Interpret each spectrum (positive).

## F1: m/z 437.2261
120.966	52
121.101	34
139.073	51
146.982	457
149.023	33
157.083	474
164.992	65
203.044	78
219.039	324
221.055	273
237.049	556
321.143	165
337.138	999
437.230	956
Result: Level 2: C18H39O8P | [M+Na]+ | O(CCCC)CCOP(=O)(OCCOCCCC)OCCOCCC(C)O. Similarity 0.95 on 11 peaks. It comes off at 14.9 min.

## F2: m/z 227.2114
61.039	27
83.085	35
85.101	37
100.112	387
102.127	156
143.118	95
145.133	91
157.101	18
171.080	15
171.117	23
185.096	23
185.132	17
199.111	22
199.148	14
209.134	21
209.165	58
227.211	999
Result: Peaks explained: 145.133 C7H17N2O+, 143.118 C7H15N2O+, 102.127 C6H16N+, 100.112 C6H14N+, 85.101 C6H13+, 83.085 C6H11+. Likely formula C13H26N2O ([M+H]+, ion C13H27N2O+). Estimated probability 0.97. It comes off at 15.0 min.
Structure candidates for C13H26N2O [M+H]+, most likely first: 1-cyclohexyl-3-(3-methylpentan-2-yl)urea, CCC(C)C(C)NC(=O)NC1CCCCC1 (0.09); 1-cyclohexyl-3-(3,3-dimethylbutan-2-yl)urea, CC(NC(=O)NC1CCCCC1)C(C)(C)C (0.06); none of these (0.85)

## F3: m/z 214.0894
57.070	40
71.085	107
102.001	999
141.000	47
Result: Likely formula C10H15NO2S ([M+H]+, ion C10H16NO2S+). Estimated probability 0.95. It comes off at 15.1 min.

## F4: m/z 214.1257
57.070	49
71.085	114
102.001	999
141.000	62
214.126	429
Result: [M+H]+ of C11H19NOS: Octhilinone, CCCCCCCCn1sccc1=O. Likely class: Heteroaromatic compounds. Estimated probability 0.91. It comes off at 15.3 min.
Structure candidates for C11H19NOS [M+H]+, most likely first: Octhilinone, CCCCCCCCn1sccc1=O (0.91); none of these (0.09)

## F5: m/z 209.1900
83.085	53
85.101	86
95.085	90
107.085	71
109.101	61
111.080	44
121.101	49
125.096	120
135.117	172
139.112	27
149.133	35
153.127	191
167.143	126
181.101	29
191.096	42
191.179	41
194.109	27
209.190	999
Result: Ion formula C14H25O+; adduct and structure open. Estimated probability 1.00. It comes off at 15.3 min.

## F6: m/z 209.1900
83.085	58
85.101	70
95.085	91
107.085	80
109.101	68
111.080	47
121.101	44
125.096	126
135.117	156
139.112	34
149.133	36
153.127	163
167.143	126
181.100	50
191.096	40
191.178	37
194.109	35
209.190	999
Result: Ion formula C14H25O+; adduct and structure open. Estimated probability 1.00. It comes off at 15.3 min.

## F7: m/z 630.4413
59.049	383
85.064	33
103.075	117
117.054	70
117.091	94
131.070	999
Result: Likely formula C30H60O12 ([M+NH4]+, ion C30H64NO12+). Estimated probability 0.94. It comes off at 15.5 min.
Structure candidates for C30H60O12 [M+NH4]+, most likely first: CC(O)COC(C)COC(C)COC(C)COC(C)COC(C)COC(C)COC(C)COC(C)COC(C)C(=O)O (in silico) (0.11); CC(O)COC(C)COC(C)COC(C)COC(C)COC(C)COC(C)COC(C)COC(C)COCCC(=O)O (0.04); none of these (0.85)

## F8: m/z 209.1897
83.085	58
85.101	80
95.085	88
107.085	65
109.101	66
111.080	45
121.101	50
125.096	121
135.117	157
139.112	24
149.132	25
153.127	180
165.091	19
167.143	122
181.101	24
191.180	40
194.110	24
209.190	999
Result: Ion formula C14H25O+; adduct and structure open. Estimated probability 1.00. It comes off at 15.5 min.
Structure candidates for C14H26O2 [M+H-H2O]+, most likely first: 2,4,7,9-Tetramethyl-5-decyne-4,7-diol, CC(C)CC(C)(O)C#CC(C)(O)CC(C)C (0.30); none of these (0.70)

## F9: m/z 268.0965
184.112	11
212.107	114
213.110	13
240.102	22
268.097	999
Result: Ion formula C16H14NO3+; adduct and structure open. Likely class: Coumarins and derivatives. Estimated probability 0.99. It comes off at 15.6 min.
Structure candidates for C16H15NO4 [M+H-H2O]+, most likely first: Coumarin 343, O=C(O)c1cc2cc3c4c(c2oc1=O)CCCN4CCC3 (0.30); none of these (0.70)

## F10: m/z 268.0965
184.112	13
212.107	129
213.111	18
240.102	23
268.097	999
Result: Ion formula C16H14NO3+; adduct and structure open. Likely class: Coumarins and derivatives. Estimated probability 0.99. It comes off at 15.6 min.
Structure candidates for C16H15NO4 [M+H-H2O]+, most likely first: Coumarin 343, O=C(O)c1cc2cc3c4c(c2oc1=O)CCCN4CCC3 (0.30); none of these (0.70)

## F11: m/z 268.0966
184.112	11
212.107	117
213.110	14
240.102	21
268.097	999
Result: Ion formula C16H14NO3+; adduct and structure open. Likely class: Coumarins and derivatives. Estimated probability 0.99. It comes off at 15.7 min.
Structure candidates for C16H15NO4 [M+H-H2O]+, most likely first: Coumarin 343, O=C(O)c1cc2cc3c4c(c2oc1=O)CCCN4CCC3 (0.30); none of these (0.70)

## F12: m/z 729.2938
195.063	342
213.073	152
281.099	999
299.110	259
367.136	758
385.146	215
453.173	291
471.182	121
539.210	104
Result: Likely formula C32H50O17 ([M+Na]+, ion C32H50NaO17+). Likely class: Carboxylic acids and derivatives. Estimated probability 1.00. It comes off at 15.9 min.
Structure candidates for C32H50O17 [M+Na]+, most likely first: CC(O)CC(=O)OC(C)CC(=O)OC(C)CC(=O)OC(C)CC(=O)OC(C)CC(=O)OC(C)CC(=O)OC(C)CC(=O)OC(C)CC(=O)O (in silico) (0.23); none of these (0.77)

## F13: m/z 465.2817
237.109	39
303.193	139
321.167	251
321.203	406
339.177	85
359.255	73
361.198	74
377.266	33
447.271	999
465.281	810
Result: Likely formula C24H42O7 ([M+Na]+, ion C24H42NaO7+). Estimated probability 0.98. It comes off at 16.2 min.

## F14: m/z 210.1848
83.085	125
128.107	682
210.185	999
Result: Fragment formulas: 128.107 C7H14NO+, 83.085 C6H11+. Likely formula C13H23NO ([M+H]+, ion C13H24NO+). Estimated probability 0.97. It comes off at 16.2 min.
Structure candidates for C13H23NO [M+H]+, most likely first: N,N-dicyclohexylformamide, O=CN(C1CCCCC1)C1CCCCC1 (0.40); N-cyclohexylcyclohexanecarboxamide, O=C(NC1CCCCC1)C1CCCCC1 (0.07); none of these (0.53)

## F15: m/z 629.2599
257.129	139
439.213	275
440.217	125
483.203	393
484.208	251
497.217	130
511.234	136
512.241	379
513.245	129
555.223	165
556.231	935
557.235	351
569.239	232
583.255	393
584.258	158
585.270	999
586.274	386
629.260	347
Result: Likely formula C34H36N4O8 ([M+H]+, ion C34H37N4O8+). Likely class: Tetrapyrroles and derivatives. Estimated probability 0.98. It comes off at 16.2 min.

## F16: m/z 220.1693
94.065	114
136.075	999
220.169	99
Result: Likely formula C14H21NO ([M+H]+, ion C14H22NO+). Estimated probability 0.98. It comes off at 16.4 min.

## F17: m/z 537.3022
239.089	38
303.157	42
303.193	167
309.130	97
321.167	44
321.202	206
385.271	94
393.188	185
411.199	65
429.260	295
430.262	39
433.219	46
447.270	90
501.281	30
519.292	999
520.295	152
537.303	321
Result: Peaks explained: 519.292 C27H44NaO8+, 429.260 C24H38NaO5+, 393.188 C19H30NaO7+, 321.202 C17H30NaO4+, 309.130 C14H22NaO6+, 303.193 C17H28NaO3+. Likely formula C27H46O9 ([M+Na]+, ion C27H46NaO9+). Estimated probability 0.99. It comes off at 16.4 min.

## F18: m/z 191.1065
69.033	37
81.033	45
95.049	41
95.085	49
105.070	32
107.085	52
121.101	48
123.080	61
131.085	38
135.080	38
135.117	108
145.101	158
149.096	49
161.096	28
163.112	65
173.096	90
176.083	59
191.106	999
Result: Ion formula C12H15O2+; adduct and structure open. Estimated probability 1.00. It comes off at 16.5 min.

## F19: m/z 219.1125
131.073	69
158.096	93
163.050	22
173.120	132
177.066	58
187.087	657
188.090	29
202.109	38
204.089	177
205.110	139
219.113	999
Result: Main product ions: 187.087 C11H11N2O+, 177.066 C9H9N2O2+, 158.096 C11H12N+. Likely formula C12H14N2O2 ([M+H]+, ion C12H15N2O2+). Estimated probability 0.95. It comes off at 16.5 min.
Structure candidates for C12H14N2O2 [M+H]+, most likely first: 2,2,4-trimethyl-6-nitro-1H-quinoline, CC1=CC(C)(C)Nc2ccc([N+](=O)[O-])cc21 (0.31); 2,2,4-trimethyl-7-nitro-1H-quinoline, CC1=CC(C)(C)Nc2cc([N+](=O)[O-])ccc21 (0.21); 1,3,3-trimethyl-2-methylidene-5-nitroindole, C=C1N(C)c2ccc([N+](=O)[O-])cc2C1(C)C (0.06); none of these (0.42)

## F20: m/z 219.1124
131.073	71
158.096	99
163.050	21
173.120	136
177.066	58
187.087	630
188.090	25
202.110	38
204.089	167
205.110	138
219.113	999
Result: Fragment formulas: 187.087 C11H11N2O+, 177.066 C9H9N2O2+, 158.096 C11H12N+. Likely formula C12H14N2O2 ([M+H]+, ion C12H15N2O2+). Estimated probability 0.95. It comes off at 16.6 min.
Structure candidates for C12H14N2O2 [M+H]+, most likely first: 2,2,4-trimethyl-6-nitro-1H-quinoline, CC1=CC(C)(C)Nc2ccc([N+](=O)[O-])cc21 (0.31); 2,2,4-trimethyl-7-nitro-1H-quinoline, CC1=CC(C)(C)Nc2cc([N+](=O)[O-])ccc21 (0.21); 1,3,3-trimethyl-2-methylidene-5-nitroindole, C=C1N(C)c2ccc([N+](=O)[O-])cc2C1(C)C (0.06); none of these (0.42)

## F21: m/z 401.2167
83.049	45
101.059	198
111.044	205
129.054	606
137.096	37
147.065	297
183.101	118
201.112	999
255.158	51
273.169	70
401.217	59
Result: Fragment formulas: 201.112 C10H17O4+, 183.101 C10H15O3+, 147.065 C6H11O4+, 129.054 C6H9O3+, 111.044 C6H7O2+, 101.059 C5H9O2+. Ion formula C20H33O8+; adduct and structure open. Likely class: Carboxylic acids and derivatives. Estimated probability 1.00. It comes off at 16.6 min.

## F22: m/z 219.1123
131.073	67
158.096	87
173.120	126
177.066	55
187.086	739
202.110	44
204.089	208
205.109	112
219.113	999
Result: Likely formula C12H14N2O2 ([M+H]+, ion C12H15N2O2+). Estimated probability 0.95. It comes off at 16.7 min.
Structure candidates for C12H14N2O2 [M+H]+, most likely first: 2,2,4-trimethyl-6-nitro-1H-quinoline, CC1=CC(C)(C)Nc2ccc([N+](=O)[O-])cc21 (0.31); 2,2,4-trimethyl-7-nitro-1H-quinoline, CC1=CC(C)(C)Nc2cc([N+](=O)[O-])ccc21 (0.21); 1,3,3-trimethyl-2-methylidene-5-nitroindole, C=C1N(C)c2ccc([N+](=O)[O-])cc2C1(C)C (0.06); none of these (0.42)

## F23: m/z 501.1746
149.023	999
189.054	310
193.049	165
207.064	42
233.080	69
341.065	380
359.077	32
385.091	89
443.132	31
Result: Fragments: 341.065 C18H13O7+, 189.054 C11H9O3+, 149.023 C8H5O3+. Ion formula C26H29O10+; adduct and structure open. Estimated probability 0.95. It comes off at 16.8 min.

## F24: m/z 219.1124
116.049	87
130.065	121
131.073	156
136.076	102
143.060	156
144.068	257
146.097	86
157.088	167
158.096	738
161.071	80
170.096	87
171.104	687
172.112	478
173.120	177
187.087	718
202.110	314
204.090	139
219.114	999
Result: Main product ions: 187.087 C11H11N2O+, 158.096 C11H12N+, 143.060 C9H7N2+, 136.076 C8H10NO+, 130.065 C9H8N+, 116.049 C8H6N+. Likely formula C12H14N2O2 ([M+H]+, ion C12H15N2O2+). Estimated probability 0.94. It comes off at 16.9 min.

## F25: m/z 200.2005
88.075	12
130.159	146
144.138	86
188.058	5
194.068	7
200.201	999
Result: Likely formula C12H25NO ([M+H]+, ion C12H26NO+). Estimated probability 0.99. It comes off at 16.9 min.
Structure candidates for C12H25NO [M+H]+, most likely first: N,N-dibutylbutanamide, CCCCN(CCCC)C(=O)CCC (0.28); N,N-dibutyl-2-methylpropanamide, CCCCN(CCCC)C(=O)C(C)C (0.14); none of these (0.58)

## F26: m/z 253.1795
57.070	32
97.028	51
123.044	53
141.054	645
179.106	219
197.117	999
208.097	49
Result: Main product ions: 197.117 C11H17O3+, 179.106 C11H15O2+, 141.054 C7H9O3+, 123.044 C7H7O2+, 97.028 C5H5O2+. Likely formula C15H24O3 ([M+H]+, ion C15H25O3+). Estimated probability 0.93. It comes off at 16.9 min.
Structure candidates for C15H24O3 [M+H]+, most likely first: 5,7-ditert-butyl-8-oxabicyclo[3.2.1]octane-3,6-dione, CC(C)(C)C1C(=O)C2(C(C)(C)C)CC(=O)CC1O2 (0.09); CC(C)(C)CC(=O)C=CC=CC(=O)OC(C)(C)C (in silico) (0.04); none of these (0.87)

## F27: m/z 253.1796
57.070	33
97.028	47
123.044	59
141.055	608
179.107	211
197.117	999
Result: Fragments: 197.117 C11H17O3+, 179.107 C11H15O2+, 141.055 C7H9O3+, 123.044 C7H7O2+, 97.028 C5H5O2+. Likely formula C15H24O3 ([M+H]+, ion C15H25O3+). Estimated probability 0.94. It comes off at 16.9 min.
Structure candidates for C15H24O3 [M+H]+, most likely first: 5,7-ditert-butyl-8-oxabicyclo[3.2.1]octane-3,6-dione, CC(C)(C)C1C(=O)C2(C(C)(C)C)CC(=O)CC1O2 (0.09); CC(C)(C)CC(=O)C=CC=CC(=O)OC(C)(C)C (in silico) (0.04); none of these (0.87)

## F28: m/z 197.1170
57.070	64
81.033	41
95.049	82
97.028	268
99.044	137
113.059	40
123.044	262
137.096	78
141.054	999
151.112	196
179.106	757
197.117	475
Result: Ion formula C11H17O3+; adduct and structure open. Estimated probability 1.00. It comes off at 17.0 min.

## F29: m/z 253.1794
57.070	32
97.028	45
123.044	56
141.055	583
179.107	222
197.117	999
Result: Likely formula C15H24O3 ([M+H]+, ion C15H25O3+). Estimated probability 0.94. It comes off at 17.1 min.
Structure candidates for C15H24O3 [M+H]+, most likely first: 5,7-ditert-butyl-8-oxabicyclo[3.2.1]octane-3,6-dione, CC(C)(C)C1C(=O)C2(C(C)(C)C)CC(=O)CC1O2 (0.09); CC(C)(C)CC(=O)C=CC=CC(=O)OC(C)(C)C (in silico) (0.04); none of these (0.87)

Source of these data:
Source given for the study: environmental samples
MS platform: Q Exactive
Preparation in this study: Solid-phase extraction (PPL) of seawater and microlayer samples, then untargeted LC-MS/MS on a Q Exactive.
Setting: seaspray mesocosm
Extract: solid-phase extraction (PPL)
Material: dissolved organic matter
Title: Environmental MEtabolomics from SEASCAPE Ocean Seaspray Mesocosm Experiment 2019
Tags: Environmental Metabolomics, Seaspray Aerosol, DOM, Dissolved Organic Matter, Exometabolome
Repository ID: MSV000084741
